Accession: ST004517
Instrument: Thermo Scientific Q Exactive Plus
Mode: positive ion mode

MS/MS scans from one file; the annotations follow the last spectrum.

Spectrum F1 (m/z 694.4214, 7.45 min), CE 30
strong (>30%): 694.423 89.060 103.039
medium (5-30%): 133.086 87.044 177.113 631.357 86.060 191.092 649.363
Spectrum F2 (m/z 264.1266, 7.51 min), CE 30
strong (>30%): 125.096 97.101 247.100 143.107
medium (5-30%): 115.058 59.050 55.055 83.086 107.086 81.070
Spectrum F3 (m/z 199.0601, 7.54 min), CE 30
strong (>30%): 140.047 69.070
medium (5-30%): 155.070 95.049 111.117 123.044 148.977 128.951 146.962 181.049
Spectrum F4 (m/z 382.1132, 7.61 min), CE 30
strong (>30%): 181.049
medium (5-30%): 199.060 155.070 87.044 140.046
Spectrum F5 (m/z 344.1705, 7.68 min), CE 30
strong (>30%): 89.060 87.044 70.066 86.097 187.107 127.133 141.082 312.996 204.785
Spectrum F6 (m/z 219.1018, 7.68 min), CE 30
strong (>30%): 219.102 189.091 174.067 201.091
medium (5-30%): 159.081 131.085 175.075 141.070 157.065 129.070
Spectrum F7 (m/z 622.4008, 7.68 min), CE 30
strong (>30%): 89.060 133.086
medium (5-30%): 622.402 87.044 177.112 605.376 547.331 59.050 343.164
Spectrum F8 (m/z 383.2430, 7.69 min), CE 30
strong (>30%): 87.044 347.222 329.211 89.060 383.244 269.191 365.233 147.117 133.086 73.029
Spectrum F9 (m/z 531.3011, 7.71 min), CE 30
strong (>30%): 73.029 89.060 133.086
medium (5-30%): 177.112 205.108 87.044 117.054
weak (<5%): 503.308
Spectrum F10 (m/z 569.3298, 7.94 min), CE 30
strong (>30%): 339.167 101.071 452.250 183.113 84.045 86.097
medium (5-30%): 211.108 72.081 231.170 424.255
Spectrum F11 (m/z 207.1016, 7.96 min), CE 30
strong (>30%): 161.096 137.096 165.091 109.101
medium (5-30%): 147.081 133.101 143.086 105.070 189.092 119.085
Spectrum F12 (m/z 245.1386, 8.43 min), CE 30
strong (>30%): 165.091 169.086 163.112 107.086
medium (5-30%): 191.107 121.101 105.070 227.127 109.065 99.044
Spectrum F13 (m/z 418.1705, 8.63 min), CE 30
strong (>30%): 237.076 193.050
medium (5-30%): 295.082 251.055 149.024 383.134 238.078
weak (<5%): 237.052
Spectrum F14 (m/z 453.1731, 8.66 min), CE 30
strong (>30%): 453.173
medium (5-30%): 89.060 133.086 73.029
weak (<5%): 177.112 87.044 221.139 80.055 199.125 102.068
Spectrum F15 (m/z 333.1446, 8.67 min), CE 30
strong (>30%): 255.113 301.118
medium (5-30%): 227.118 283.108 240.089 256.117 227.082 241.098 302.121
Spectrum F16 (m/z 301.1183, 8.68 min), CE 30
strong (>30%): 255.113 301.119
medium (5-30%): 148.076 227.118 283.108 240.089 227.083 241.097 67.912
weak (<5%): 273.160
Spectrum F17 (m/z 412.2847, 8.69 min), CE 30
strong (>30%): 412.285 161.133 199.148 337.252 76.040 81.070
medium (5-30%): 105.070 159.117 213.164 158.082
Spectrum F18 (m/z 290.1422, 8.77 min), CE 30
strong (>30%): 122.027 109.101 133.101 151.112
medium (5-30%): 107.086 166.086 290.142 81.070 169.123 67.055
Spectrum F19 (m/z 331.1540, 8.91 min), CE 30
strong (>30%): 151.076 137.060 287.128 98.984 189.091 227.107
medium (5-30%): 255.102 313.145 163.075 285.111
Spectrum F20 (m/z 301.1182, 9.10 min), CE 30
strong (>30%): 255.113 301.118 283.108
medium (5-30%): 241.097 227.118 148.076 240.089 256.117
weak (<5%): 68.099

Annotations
F1 (694.4214): Ion C30H64NO16+, likely [M+NH4]+ of C30H60O16; structure open.
Structure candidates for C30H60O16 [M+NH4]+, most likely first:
  11% CCOC(=O)COCCOCCOCCOCCOCCOCCOCCOCCOCCOCCOCCOCCOCCO (in silico)
  4% COCCOCCOCCOCCOCCOCCOCCOCCOCCOCCOCCOCCOCCOCC(=O)OC
  85% none of these
Assigned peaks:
  m/z 694.423 C30H64NO16+ precursor
  m/z 649.363 C28H57O16+
  m/z 191.092 C8H15O5+
  m/z 177.113 C8H17O4+
  m/z 103.039 C4H7O3+
  m/z 89.060 C4H9O2+
  m/z 87.044 C4H7O2+
F2 (264.1266): The ion is C11H22NO4S+.
Assigned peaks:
  m/z 247.100 C11H19O4S+
  m/z 143.107 C8H15O2+
  m/z 125.096 C8H13O+
  m/z 115.058 C6H11S+
  m/z 107.086 C8H11+
  m/z 97.101 C7H13+
  m/z 83.086 C6H11+
  m/z 81.070 C6H9+
  m/z 59.050 C3H7O+
  m/z 55.055 C4H7+
F3 (199.0601): The ion is C9H11O5+.
Assigned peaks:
  m/z 181.049 C9H9O4+
  m/z 155.070 C8H11O3+
  m/z 140.047 C7H8O3+•
  m/z 123.044 C7H7O2+
  m/z 95.049 C6H7O+
  m/z 69.070 C5H9+
F4 (382.1132): The ion is C17H20NO9+.
Assigned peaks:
  m/z 199.060 C9H11O5+
  m/z 181.049 C9H9O4+
  m/z 155.070 C8H11O3+
  m/z 87.044 C4H7O2+
F5 (344.1705): The ion is C16H26NO7+. Possibly formed in the source.
Assigned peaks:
  m/z 89.060 C4H9O2+
  m/z 87.044 C4H7O2+
  m/z 86.097 C5H12N+
  m/z 70.066 C4H8N+
F6 (219.1018): The ion is C13H15O3+.
Assigned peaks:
  m/z 219.102 C13H15O3+ precursor
  m/z 201.091 C13H13O2+
  m/z 189.091 C12H13O2+
  m/z 175.075 C11H11O2+
  m/z 174.067 C11H10O2+•
  m/z 159.081 C11H11O+
  m/z 157.065 C11H9O+
  m/z 141.070 C11H9+
  m/z 131.085 C10H11+
  m/z 129.070 C10H9+
F7 (622.4008): Ion C27H60NO14+, likely [M+NH4]+ of C27H56O14; structure open.
Structure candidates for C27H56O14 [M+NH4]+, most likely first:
  30% COCCOCCOCCOCCOCCOCCOCCOCCOCCOCCOCCOCCOCCO
  4% CC(O)COCCOCCOCCOCCOCCOCCOCCOCCOCCOCCOCCOCCO (in silico)
  66% none of these
Assigned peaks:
  m/z 622.402 C27H60NO14+ precursor
  m/z 605.376 C27H57O14+
  m/z 547.331 C24H51O13+
  m/z 177.112 C8H17O4+
  m/z 89.060 C4H9O2+
  m/z 87.044 C4H7O2+
  m/z 59.050 C3H7O+
F8 (383.2430): The ion is C21H35O6+.
Assigned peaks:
  m/z 383.244 C21H35O6+ precursor
  m/z 365.233 C21H33O5+
  m/z 347.222 C21H31O4+
  m/z 329.211 C21H29O3+
  m/z 269.191 C19H25O+
  m/z 147.117 C11H15+
  m/z 87.044 C4H7O2+
  m/z 73.029 C3H5O2+
F9 (531.3011): Ion C23H47O13+, likely [M+H]+ of C23H46O13; structure open.
Structure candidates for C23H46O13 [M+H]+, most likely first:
  30% COC(=O)COCCOCCOCCOCCOCCOCCOCCOCCOCCOCCO
  27% O=C(O)CCOCCOCCOCCOCCOCCOCCOCCOCCOCCOCCO
  43% none of these
Assigned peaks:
  m/z 503.308 C22H47O12+
  m/z 205.108 C9H17O5+
  m/z 177.112 C8H17O4+
  m/z 117.054 C5H9O3+
  m/z 89.060 C4H9O2+
  m/z 87.044 C4H7O2+
  m/z 73.029 C3H5O2+
F10 (569.3298): Ion C26H45N6O8+, likely [M+H]+ of C26H44N6O8; structure open.
Structure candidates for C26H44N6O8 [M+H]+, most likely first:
  6% CCC(C)C(NC(=O)C(CCC(N)=O)NC(=O)C(NC(=O)C1CCC(=O)N1)C(C)C)C(=O)NC(C(=O)O)C(C)C (in silico)
  5% CC(C)CC(NC(=O)C(CCC(N)=O)NC(=O)C(NC(=O)C1CCC(=O)N1)C(C)C)C(=O)NC(C(=O)O)C(C)C (in silico)
  89% none of these
Assigned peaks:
  m/z 452.250 C21H34N5O6+
  m/z 424.255 C20H34N5O5+
  m/z 339.167 C15H23N4O5+
  m/z 231.170 C11H23N2O3+
  m/z 211.108 C10H15N2O3+
  m/z 183.113 C9H15N2O2+
  m/z 101.071 C4H9N2O+
  m/z 86.097 C5H12N+
  m/z 84.045 C4H6NO+
  m/z 72.081 C4H10N+
F11 (207.1016): The ion is C12H15O3+.
Assigned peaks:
  m/z 189.092 C12H13O2+
  m/z 165.091 C10H13O2+
  m/z 161.096 C11H13O+
  m/z 147.081 C10H11O+
  m/z 143.086 C11H11+
  m/z 137.096 C9H13O+
  m/z 119.085 C9H11+
  m/z 109.101 C8H13+
  m/z 105.070 C8H9+
F12 (245.1386): Ion C12H21O5+; neutral C12H20O5, RDBE 3; structure open.
Assigned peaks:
  m/z 227.127 C12H19O4+
  m/z 191.107 C12H15O2+
  m/z 169.086 C9H13O3+
  m/z 165.091 C10H13O2+
  m/z 163.112 C11H15O+
  m/z 121.101 C9H13+
  m/z 109.065 C7H9O+
  m/z 107.086 C8H11+
  m/z 105.070 C8H9+
  m/z 99.044 C5H7O2+
F13 (418.1705): Ion C18H28NO10+, likely [M+NH4]+ of C18H24O10; structure open.
Assigned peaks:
  m/z 383.134 C18H23O9+
  m/z 237.076 C12H13O5+
  m/z 193.050 C10H9O4+
  m/z 149.024 C8H5O3+
F14 (453.1731): Ion C20H30NaO10+, likely [M+Na]+ of C20H30O10; structure open. Likely class: Benzene and substituted derivatives. Another ion of the same compound would help confirm this.
Assigned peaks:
  m/z 453.173 C20H30NaO10+ precursor
  m/z 221.139 C10H21O5+
  m/z 177.112 C8H17O4+
  m/z 89.060 C4H9O2+
  m/z 87.044 C4H7O2+
  m/z 73.029 C3H5O2+
F15 (333.1446): Ion C17H21N2O5+, likely [M+H]+ of C17H20N2O5; structure open.
Assigned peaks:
  m/z 301.118 C16H17N2O4+
  m/z 283.108 C16H15N2O3+
  m/z 255.113 C15H15N2O2+
  m/z 241.098 C14H13N2O2+
  m/z 227.118 C14H15N2O+
  m/z 227.082 C13H11N2O2+
F16 (301.1183): The ion is C16H17N2O4+. May be an in-source fragment of F15.
Assigned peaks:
  m/z 301.119 C16H17N2O4+ precursor
  m/z 283.108 C16H15N2O3+
  m/z 255.113 C15H15N2O2+
  m/z 241.097 C14H13N2O2+
  m/z 227.118 C14H15N2O+
  m/z 148.076 C9H10NO+
F17 (412.2847): Level 3: related to the [M+H-2H2O]+ ion of Glycoursodeoxycholic acid, CC(CCC(=O)NCC(=O)O)C1CCC2C3C(O)CC4CC(O)CCC4(C)C3CCC12C, with -H2 (-2.0157 Da). That gives C26H38NO3+. Treat the relationship as a lead only.
Assigned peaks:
  m/z 412.285 C26H38NO3+ precursor
  m/z 337.252 C24H33O+
  m/z 213.164 C16H21+
  m/z 199.148 C15H19+
  m/z 161.133 C12H17+
  m/z 159.117 C12H15+
  m/z 158.082 C7H12NO3+
  m/z 105.070 C8H9+
  m/z 81.070 C6H9+
  m/z 76.040 C2H6NO2+
F18 (290.1422): Ion C13H24NO4S+, likely [M+H]+ of C13H23NO4S; structure open.
Assigned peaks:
  m/z 290.142 C13H24NO4S+ precursor
  m/z 169.123 C10H17O2+
  m/z 166.086 C9H12NO2+
  m/z 151.112 C10H15O+
  m/z 122.027 C3H8NO2S+
  m/z 109.101 C8H13+
  m/z 107.086 C8H11+
  m/z 81.070 C6H9+
  m/z 67.055 C5H7+
F19 (331.1540): The ion is C19H23O5+.
Assigned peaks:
  m/z 287.128 C17H19O4+
  m/z 285.111 C17H17O4+
  m/z 255.102 C16H15O3+
  m/z 227.107 C15H15O2+
  m/z 189.091 C12H13O2+
  m/z 163.075 C10H11O2+
  m/z 151.076 C9H11O2+
  m/z 137.060 C8H9O2+
F20 (301.1182): Ion C16H17N2O4+, likely [M+H]+ of C16H16N2O4; structure open.
Assigned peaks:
  m/z 301.118 C16H17N2O4+ precursor
  m/z 283.108 C16H15N2O3+
  m/z 255.113 C15H15N2O2+
  m/z 241.097 C14H13N2O2+
  m/z 227.118 C14H15N2O+
  m/z 148.076 C9H10NO+
